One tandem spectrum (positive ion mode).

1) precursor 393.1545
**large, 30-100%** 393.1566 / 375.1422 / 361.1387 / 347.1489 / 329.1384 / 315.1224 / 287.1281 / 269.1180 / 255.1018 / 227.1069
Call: Composition C20H25O8+; not identified further. Possibly formed in the source. tR 13.6 min.
Fragment ions: m/z 227.1069 C15H15O2+ | m/z 255.1018 C16H15O3+ | m/z 269.1180 C17H17O3+ | m/z 287.1281 C17H19O4+ | m/z 315.1224 C18H19O5+ | m/z 329.1384 C19H21O5+ | m/z 347.1489 C19H23O6+ | m/z 393.1566 C20H25O8+ precursor

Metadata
Listed for the study as a whole: Synechococcus, environmental samples
Mass spectrometer: Q Exactive HF
Preparation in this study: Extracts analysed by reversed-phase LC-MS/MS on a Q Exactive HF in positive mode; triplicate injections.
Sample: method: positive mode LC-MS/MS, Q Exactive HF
Study: DOM Interlab-LCMS 2021 - Lab24
